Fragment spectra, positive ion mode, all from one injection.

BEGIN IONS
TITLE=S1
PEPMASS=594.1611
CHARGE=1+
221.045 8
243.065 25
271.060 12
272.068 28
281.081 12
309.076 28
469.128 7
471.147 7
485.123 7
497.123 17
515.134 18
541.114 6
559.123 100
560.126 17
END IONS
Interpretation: Ion C30H28NO12+, likely [M+NH4]+ of C30H24O12; structure open. Retention time: 4.7 min.
Ranked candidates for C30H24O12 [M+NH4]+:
COc1cc(O)c2c(c1)C1=C(c3c(O)c(O)cc(C)c3-c3cc(OC)cc(O)c3C(=O)O)C(=O)C(O)=CC1(C)OC2=O 20%
COc1cc(O)c2c(c1)C1=CC(=O)C3(O)Oc4c(O)cc(C)c(-c5cc(OC)cc(O)c5C(=O)O)c4C3C1(C)OC2=O (in silico) 3%
not listed 77%
Fragment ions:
221.045 C11H9O5+
243.065 C14H11O4+
271.060 C15H11O5+
272.068 C15H12O5+•
281.081 C17H13O4+
309.076 C18H13O5+
469.128 C28H21O7+
485.123 C28H21O8+
497.123 C29H21O8+
515.134 C29H23O9+
541.114 C30H21O10+
559.123 C30H23O11+

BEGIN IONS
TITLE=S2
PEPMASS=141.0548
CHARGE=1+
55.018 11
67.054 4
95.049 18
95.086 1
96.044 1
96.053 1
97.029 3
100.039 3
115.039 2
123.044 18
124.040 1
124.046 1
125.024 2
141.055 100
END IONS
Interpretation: Ion formula C7H9O3+; adduct and structure open. Retention time: 4.7 min.
Fragment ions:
55.018 C3H3O+
67.054 C5H7+
95.049 C6H7O+
97.029 C5H5O2+
115.039 C5H7O3+
123.044 C7H7O2+
125.024 C6H5O3+
141.055 C7H9O3+ (precursor)

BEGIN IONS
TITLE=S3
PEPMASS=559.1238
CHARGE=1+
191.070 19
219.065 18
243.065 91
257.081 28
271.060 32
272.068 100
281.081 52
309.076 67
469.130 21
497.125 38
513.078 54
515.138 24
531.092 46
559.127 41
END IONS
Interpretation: Best ion formula, uncertain: C30H23O11+. Possibly an in-source product of S1. Retention time: 4.7 min.
Fragment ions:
191.070 C11H11O3+
219.065 C12H11O4+
243.065 C14H11O4+
257.081 C15H13O4+
271.060 C15H11O5+
272.068 C15H12O5+•
281.081 C17H13O4+
309.076 C18H13O5+
469.130 C28H21O7+
497.125 C29H21O8+
531.092 C28H19O11+
559.127 C30H23O11+ (precursor)

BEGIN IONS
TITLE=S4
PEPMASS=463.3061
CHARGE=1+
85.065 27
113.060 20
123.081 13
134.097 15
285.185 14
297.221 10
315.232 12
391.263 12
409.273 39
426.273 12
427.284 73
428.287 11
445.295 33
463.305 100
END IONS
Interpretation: Ion C27H43O6+, likely [M+H]+ of C27H42O6; structure open. Retention time: 4.7 min.
Fragment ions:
85.065 C5H9O+
113.060 C6H9O2+
123.081 C8H11O+
285.185 C19H25O2+
297.221 C21H29O+
315.232 C21H31O2+
391.263 C27H35O2+
409.273 C27H37O3+
427.284 C27H39O4+
445.295 C27H41O5+
463.305 C27H43O6+ (precursor)

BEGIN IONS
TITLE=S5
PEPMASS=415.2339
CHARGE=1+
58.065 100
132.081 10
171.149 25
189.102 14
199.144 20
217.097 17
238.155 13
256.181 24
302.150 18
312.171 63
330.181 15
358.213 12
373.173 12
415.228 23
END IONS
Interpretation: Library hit: Tentoxin; C22H30N4O4; [M+H]+; CC(C)CC1NC(=O)C(C)N(C)C(=O)CNC(=O)C(=Cc2ccccc2)N(C)C1=O. Isomers are not excluded. Retention time: 4.7 min.
Fragment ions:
58.065 C3H8N+
132.081 C9H10N+
171.149 C9H19N2O+
189.102 C11H13N2O+
199.144 C10H19N2O2+
217.097 C12H13N2O2+
238.155 C12H20N3O2+
256.181 C16H22N3+
302.150 C16H20N3O3+
312.171 C18H22N3O2+
330.181 C18H24N3O3+
358.213 C20H28N3O3+

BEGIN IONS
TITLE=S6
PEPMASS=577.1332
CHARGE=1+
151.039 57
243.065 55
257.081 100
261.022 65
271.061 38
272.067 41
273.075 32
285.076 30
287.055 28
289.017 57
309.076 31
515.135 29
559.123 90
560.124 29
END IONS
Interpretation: Ion formula C30H25O12+; adduct and structure open. Retention time: 4.7 min.
Fragment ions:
151.039 C8H7O3+
243.065 C14H11O4+
257.081 C15H13O4+
271.061 C15H11O5+
272.067 C15H12O5+•
273.075 C15H13O5+
285.076 C16H13O5+
287.055 C15H11O6+
309.076 C18H13O5+
515.135 C29H23O9+
559.123 C30H23O11+

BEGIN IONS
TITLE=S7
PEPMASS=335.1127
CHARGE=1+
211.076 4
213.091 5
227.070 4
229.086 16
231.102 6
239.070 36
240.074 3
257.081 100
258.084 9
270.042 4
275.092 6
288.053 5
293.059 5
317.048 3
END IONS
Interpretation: Ion C17H19O7+, likely [M+H]+ of C17H18O7; structure open. Retention time: 4.7 min.
Fragment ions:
213.091 C14H13O2+
227.070 C14H11O3+
229.086 C14H13O3+
231.102 C14H15O3+
239.070 C15H11O3+
257.081 C15H13O4+
275.092 C15H15O5+

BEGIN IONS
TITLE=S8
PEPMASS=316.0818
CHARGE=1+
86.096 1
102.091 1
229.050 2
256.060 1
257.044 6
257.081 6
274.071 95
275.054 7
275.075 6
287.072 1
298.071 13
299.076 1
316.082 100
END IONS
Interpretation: Best ion formula, uncertain: C16H14NO6+. Retention time: 4.7 min.
Fragment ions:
257.044 C14H9O5+
257.081 C15H13O4+
274.071 C14H12NO5+
275.054 C14H11O6+
298.071 C16H12NO5+
316.082 C16H14NO6+ (precursor)

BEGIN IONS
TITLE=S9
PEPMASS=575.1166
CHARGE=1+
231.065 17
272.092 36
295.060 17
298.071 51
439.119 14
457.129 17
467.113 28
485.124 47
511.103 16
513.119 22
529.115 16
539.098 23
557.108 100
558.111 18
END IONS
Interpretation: Ion C30H23O12+, likely [M+H]+ of C30H22O12; structure open. Retention time: 4.7 min.
Fragment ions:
231.065 C13H11O4+
295.060 C17H11O5+
439.119 C27H19O6+
457.129 C27H21O7+
467.113 C28H19O7+
485.124 C28H21O8+
511.103 C29H19O9+
513.119 C29H21O9+
529.115 C29H21O10+
539.098 C30H19O10+
557.108 C30H21O11+

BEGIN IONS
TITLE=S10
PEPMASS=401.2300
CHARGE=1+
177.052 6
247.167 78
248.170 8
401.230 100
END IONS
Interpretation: Ion C22H34NaO5+, likely [M+Na]+ of C22H34O5; structure open. Retention time: 4.8 min.
Ranked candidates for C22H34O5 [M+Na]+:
Tricycloalternarene 7b, COC1CCC2=C(CC3C(C(C)CCC(O)C(C)(C)O)=CCC3(C)O2)C1=O 9%
Tricycloalternarene 7a, COC1CCC(=O)C2=C1OC1(C)CC=C(C(C)CCC(O)C(C)(C)O)C1C2 7%
not listed 84%
Fragment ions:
177.052 C8H10NaO3+
247.167 C14H24NaO2+
401.230 C22H34NaO5+ (precursor)

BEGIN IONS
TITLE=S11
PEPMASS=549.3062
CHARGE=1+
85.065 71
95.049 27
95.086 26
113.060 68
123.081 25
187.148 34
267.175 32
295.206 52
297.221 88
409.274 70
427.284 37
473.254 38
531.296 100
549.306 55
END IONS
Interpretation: Ion formula C30H45O9+; adduct and structure open. Likely class: Steroids and steroid derivatives. Retention time: 4.8 min.
Fragment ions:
85.065 C5H9O+
95.049 C6H7O+
95.086 C7H11+
113.060 C6H9O2+
123.081 C8H11O+
187.148 C14H19+
267.175 C19H23O+
295.206 C21H27O+
297.221 C21H29O+
409.274 C27H37O3+
427.284 C27H39O4+
473.254 C27H37O7+
531.296 C30H43O8+
549.306 C30H45O9+ (precursor)

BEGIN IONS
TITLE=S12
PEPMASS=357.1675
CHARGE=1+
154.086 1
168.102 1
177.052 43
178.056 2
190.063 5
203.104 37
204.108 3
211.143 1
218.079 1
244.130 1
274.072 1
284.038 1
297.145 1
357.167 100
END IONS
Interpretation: Ion C19H26NaO5+, likely [M+Na]+ of C19H26O5; structure open. Retention time: 4.8 min.
Fragment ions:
177.052 C8H10NaO3+
190.063 C11H10O3+•
203.104 C11H16NaO2+
357.167 C19H26NaO5+ (precursor)

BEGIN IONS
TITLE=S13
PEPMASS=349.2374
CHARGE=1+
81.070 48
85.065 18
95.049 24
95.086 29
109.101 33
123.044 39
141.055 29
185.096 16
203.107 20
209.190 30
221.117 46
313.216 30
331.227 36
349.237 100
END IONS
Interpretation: Ion formula C21H33O4+; adduct and structure open. Retention time: 4.8 min.
Fragment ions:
81.070 C6H9+
85.065 C5H9O+
95.049 C6H7O+
95.086 C7H11+
109.101 C8H13+
123.044 C7H7O2+
141.055 C7H9O3+
185.096 C13H13O+
203.107 C13H15O2+
209.190 C14H25O+
221.117 C13H17O3+
313.216 C21H29O2+
331.227 C21H31O3+
349.237 C21H33O4+ (precursor)

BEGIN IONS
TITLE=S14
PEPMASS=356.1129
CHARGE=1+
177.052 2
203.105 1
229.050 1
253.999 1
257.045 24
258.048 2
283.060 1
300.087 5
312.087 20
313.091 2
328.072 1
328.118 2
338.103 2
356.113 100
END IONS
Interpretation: Level 4: C19H17NO6 | [M+H]+. Retention time: 4.8 min.
Fragment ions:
229.050 C13H9O4+
257.045 C14H9O5+
300.087 C16H14NO5+
312.087 C17H14NO5+
328.118 C18H18NO5+
338.103 C19H16NO5+
356.113 C19H18NO6+ (precursor)

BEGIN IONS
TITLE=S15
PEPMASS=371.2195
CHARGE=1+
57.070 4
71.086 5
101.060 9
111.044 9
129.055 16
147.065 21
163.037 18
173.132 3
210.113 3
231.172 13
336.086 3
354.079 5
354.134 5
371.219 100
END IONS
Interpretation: Ion C21H32NaO4+, likely [M+Na]+ of C21H32O4; structure open. Retention time: 4.8 min.
Fragment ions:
57.070 C4H9+
71.086 C5H11+
101.060 C5H9O2+
111.044 C6H7O2+
129.055 C6H9O3+
147.065 C6H11O4+
163.037 C7H8NaO3+
173.132 C13H17+
231.172 C14H24NaO+
371.219 C21H32NaO4+ (precursor)

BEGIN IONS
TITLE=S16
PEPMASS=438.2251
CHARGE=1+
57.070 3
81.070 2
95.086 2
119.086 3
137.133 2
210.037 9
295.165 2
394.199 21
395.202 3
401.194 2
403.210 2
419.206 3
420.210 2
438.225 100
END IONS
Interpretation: Ion C24H33NNaO5+, likely [M+Na]+ of C24H33NO5; structure open. Retention time: 4.9 min.
Fragment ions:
57.070 C4H9+
81.070 C6H9+
95.086 C7H11+
119.086 C9H11+
137.133 C10H17+
210.037 C7H9NNaO5+
394.199 C22H29NNaO4+
438.225 C24H33NNaO5+ (precursor)

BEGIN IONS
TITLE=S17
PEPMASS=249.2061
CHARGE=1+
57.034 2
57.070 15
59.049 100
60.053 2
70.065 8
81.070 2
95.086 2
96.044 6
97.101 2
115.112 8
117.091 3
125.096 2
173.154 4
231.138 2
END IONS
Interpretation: Ion C13H29O4+, likely [M+H]+ of C13H28O4; structure open. Retention time: 4.9 min.
Ranked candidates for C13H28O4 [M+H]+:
Tri(propylene glycol) butyl ether, CCCCOCC(C)OCC(C)OCC(C)O 11%
2-[2-(2-butoxypropoxy)propoxy]propan-1-ol, CCCCOC(C)COC(C)COC(C)CO 4%
3-[3-(3-butoxypropoxy)propoxy]propan-1-ol, CCCCOCCCOCCCOCCCO 3%
not listed 82%
Fragment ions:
57.070 C4H9+
59.049 C3H7O+
115.112 C7H15O+

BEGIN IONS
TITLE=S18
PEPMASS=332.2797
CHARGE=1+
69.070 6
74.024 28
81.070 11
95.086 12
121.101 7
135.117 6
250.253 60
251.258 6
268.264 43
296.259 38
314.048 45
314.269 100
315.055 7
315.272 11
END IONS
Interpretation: Ion C18H38NO4+, likely [M+H]+ of C18H37NO4; structure open. Retention time: 4.9 min.
Ranked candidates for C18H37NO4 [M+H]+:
Simplifungin, CCCCCCC(O)CCCCCCCCC(O)C(N)C(=O)O 10%
CCCCCCCCCCCCCC(O)CC(O)C(N)C(=O)O (in silico) 3%
not listed 87%
Fragment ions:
69.070 C5H9+
74.024 C2H4NO2+
81.070 C6H9+
95.086 C7H11+
121.101 C9H13+
135.117 C10H15+
250.253 C17H32N+
268.264 C17H34NO+
296.259 C18H34NO2+
314.269 C18H36NO3+

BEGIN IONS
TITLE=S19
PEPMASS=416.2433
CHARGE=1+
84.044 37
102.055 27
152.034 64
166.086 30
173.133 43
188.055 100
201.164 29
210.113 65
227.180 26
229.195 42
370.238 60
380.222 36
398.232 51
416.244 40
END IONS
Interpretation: Ion C24H34NO5+, likely [M+H]+ of C24H33NO5; structure open. Retention time: 4.9 min.
Fragment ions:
84.044 C4H6NO+
102.055 C4H8NO2+
152.034 C7H6NO3+
166.086 C9H12NO2+
173.133 C13H17+
188.055 C7H10NO5+
201.164 C15H21+
210.113 C11H16NO3+
227.180 C17H23+
229.195 C17H25+
370.238 C23H32NO3+
380.222 C24H30NO3+
398.232 C24H32NO4+
416.244 C24H34NO5+ (precursor)

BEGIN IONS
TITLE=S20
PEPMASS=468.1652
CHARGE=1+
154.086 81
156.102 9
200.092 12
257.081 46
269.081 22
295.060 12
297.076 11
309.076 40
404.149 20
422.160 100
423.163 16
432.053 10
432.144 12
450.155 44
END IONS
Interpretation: Ion formula C25H26NO8+; adduct and structure open. Retention time: 4.9 min.
Fragment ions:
154.086 C8H12NO2+
156.102 C8H14NO2+
200.092 C9H14NO4+
257.081 C15H13O4+
269.081 C16H13O4+
295.060 C17H11O5+
297.076 C17H13O5+
309.076 C18H13O5+
404.149 C24H22NO5+
422.160 C24H24NO6+
432.144 C25H22NO6+
450.155 C25H24NO7+

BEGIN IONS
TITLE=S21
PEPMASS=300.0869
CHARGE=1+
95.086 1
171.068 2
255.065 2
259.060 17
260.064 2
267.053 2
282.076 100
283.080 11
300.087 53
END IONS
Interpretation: Ion formula C16H14NO5+; adduct and structure open. Retention time: 4.9 min.
Fragment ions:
259.060 C14H11O5+
282.076 C16H12NO4+
300.087 C16H14NO5+ (precursor)

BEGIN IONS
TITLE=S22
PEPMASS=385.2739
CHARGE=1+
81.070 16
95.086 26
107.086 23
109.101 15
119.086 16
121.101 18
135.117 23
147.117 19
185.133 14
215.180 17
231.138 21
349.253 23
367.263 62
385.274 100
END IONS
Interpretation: Ion formula C25H37O3+; adduct and structure open. Retention time: 4.9 min.
Fragment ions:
81.070 C6H9+
95.086 C7H11+
107.086 C8H11+
109.101 C8H13+
119.086 C9H11+
121.101 C9H13+
135.117 C10H15+
147.117 C11H15+
185.133 C14H17+
215.180 C16H23+
231.138 C15H19O2+
349.253 C25H33O+
367.263 C25H35O2+
385.274 C25H37O3+ (precursor)

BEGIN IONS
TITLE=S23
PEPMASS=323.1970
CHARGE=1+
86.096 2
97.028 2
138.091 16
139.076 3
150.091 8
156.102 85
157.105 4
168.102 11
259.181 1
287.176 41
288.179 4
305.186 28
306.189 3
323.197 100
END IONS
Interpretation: Best ion formula, uncertain: C17H27N2O4+. Retention time: 4.9 min.
Fragment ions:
138.091 C8H12NO+
150.091 C9H12NO+
156.102 C8H14NO2+
168.102 C9H14NO2+
287.176 C17H23N2O2+
305.186 C17H25N2O3+
323.197 C17H27N2O4+ (precursor)

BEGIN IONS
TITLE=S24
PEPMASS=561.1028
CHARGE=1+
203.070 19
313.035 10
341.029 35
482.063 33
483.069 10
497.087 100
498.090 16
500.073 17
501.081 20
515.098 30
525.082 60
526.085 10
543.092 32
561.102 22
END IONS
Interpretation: Ion C29H21O12+, likely [M+H]+ of C29H20O12; structure open. Retention time: 4.9 min.
Fragment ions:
203.070 C12H11O3+
313.035 C16H9O7+
341.029 C17H9O8+
482.063 C27H14O9+•
497.087 C28H17O9+
500.073 C27H16O10+•
501.081 C27H17O10+
515.098 C28H19O10+
525.082 C29H17O10+
543.092 C29H19O11+
561.102 C29H21O12+ (precursor)

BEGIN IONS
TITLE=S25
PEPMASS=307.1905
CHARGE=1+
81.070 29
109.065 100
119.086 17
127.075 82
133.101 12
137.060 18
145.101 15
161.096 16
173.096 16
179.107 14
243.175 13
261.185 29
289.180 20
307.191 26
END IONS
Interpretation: Ion formula C18H27O4+; adduct and structure open. Retention time: 4.9 min.
Fragment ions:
81.070 C6H9+
109.065 C7H9O+
119.086 C9H11+
127.075 C7H11O2+
133.101 C10H13+
137.060 C8H9O2+
145.101 C11H13+
161.096 C11H13O+
173.096 C12H13O+
179.107 C11H15O2+
243.175 C17H23O+
261.185 C17H25O2+
289.180 C18H25O3+
307.191 C18H27O4+ (precursor)

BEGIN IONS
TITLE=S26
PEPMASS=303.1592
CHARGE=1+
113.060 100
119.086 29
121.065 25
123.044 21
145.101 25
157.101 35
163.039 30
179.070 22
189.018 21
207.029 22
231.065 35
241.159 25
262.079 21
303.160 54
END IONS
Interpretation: Ion formula C18H23O4+; adduct and structure open. Retention time: 4.9 min.
Fragment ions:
113.060 C6H9O2+
119.086 C9H11+
121.065 C8H9O+
123.044 C7H7O2+
145.101 C11H13+
157.101 C12H13+
163.039 C9H7O3+
179.070 C10H11O3+
231.065 C13H11O4+
241.159 C17H21O+
303.160 C18H23O4+ (precursor)

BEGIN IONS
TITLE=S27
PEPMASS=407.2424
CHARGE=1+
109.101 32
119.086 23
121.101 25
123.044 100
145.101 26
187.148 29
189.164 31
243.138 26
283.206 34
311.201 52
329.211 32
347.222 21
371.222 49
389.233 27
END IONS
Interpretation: Ion C23H35O6+, likely [M+H]+ of C23H34O6; structure open. Retention time: 4.9 min.
Fragment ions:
109.101 C8H13+
119.086 C9H11+
121.101 C9H13+
123.044 C7H7O2+
145.101 C11H13+
187.148 C14H19+
189.164 C14H21+
243.138 C16H19O2+
283.206 C20H27O+
311.201 C21H27O2+
329.211 C21H29O3+
347.222 C21H31O4+
371.222 C23H31O4+
389.233 C23H33O5+

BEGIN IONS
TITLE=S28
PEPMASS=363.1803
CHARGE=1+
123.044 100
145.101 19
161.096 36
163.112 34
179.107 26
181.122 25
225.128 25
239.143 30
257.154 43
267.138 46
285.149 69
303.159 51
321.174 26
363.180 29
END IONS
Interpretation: Ion C20H27O6+, likely [M+H]+ of C20H26O6; structure open. Retention time: 5.0 min.
Fragment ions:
123.044 C7H7O2+
145.101 C11H13+
161.096 C11H13O+
163.112 C11H15O+
179.107 C11H15O2+
181.122 C11H17O2+
225.128 C16H17O+
239.143 C17H19O+
257.154 C17H21O2+
267.138 C18H19O2+
285.149 C18H21O3+
303.159 C18H23O4+
363.180 C20H27O6+ (precursor)

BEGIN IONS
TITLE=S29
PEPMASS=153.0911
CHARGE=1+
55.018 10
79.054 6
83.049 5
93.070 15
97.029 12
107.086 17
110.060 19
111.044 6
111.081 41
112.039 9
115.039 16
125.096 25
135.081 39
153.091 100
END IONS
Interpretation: Ion formula C9H13O2+; adduct and structure open. Retention time: 5.0 min.
Fragment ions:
55.018 C3H3O+
79.054 C6H7+
83.049 C5H7O+
93.070 C7H9+
97.029 C5H5O2+
107.086 C8H11+
111.044 C6H7O2+
111.081 C7H11O+
125.096 C8H13O+
135.081 C9H11O+
153.091 C9H13O2+ (precursor)

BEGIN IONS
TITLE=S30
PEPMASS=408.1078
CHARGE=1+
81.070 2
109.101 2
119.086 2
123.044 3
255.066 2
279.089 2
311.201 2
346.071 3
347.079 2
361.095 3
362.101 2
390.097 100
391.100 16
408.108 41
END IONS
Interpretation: Best ion formula, uncertain: C22H18NO7+. Retention time: 5.0 min.
Fragment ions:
390.097 C22H16NO6+
408.108 C22H18NO7+ (precursor)

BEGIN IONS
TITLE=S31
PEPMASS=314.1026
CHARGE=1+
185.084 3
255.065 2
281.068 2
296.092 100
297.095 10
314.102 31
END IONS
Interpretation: Ion C17H16NO5+, likely [M+H]+ of C17H15NO5; structure open. Retention time: 5.1 min.
Fragment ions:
296.092 C17H14NO4+
314.102 C17H16NO5+ (precursor)

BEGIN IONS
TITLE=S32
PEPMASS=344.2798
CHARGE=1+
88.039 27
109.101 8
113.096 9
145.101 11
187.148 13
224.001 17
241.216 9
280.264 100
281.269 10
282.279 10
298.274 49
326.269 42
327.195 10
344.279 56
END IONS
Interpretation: Ion formula C19H38NO4+; adduct and structure open. Retention time: 5.1 min.
Fragment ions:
88.039 C3H6NO2+
109.101 C8H13+
113.096 C7H13O+
145.101 C11H13+
187.148 C14H19+
241.216 C15H29O2+
280.264 C18H34NO+
282.279 C18H36NO+
298.274 C18H36NO2+
326.269 C19H36NO3+
344.279 C19H38NO4+ (precursor)

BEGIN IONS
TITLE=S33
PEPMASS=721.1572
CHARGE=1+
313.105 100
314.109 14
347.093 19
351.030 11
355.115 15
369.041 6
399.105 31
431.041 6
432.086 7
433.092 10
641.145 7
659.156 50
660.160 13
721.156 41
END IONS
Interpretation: No annotation. Retention time: 5.1 min.

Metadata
Organism: Alternaria
Instrument: Q Exactive
Study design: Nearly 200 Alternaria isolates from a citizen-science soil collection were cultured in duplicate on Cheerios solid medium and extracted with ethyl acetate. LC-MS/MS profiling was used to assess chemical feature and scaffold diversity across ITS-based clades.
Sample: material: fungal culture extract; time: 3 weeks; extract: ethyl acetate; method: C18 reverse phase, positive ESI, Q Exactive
Data set: Chemical and Genetic Fungal Diversity
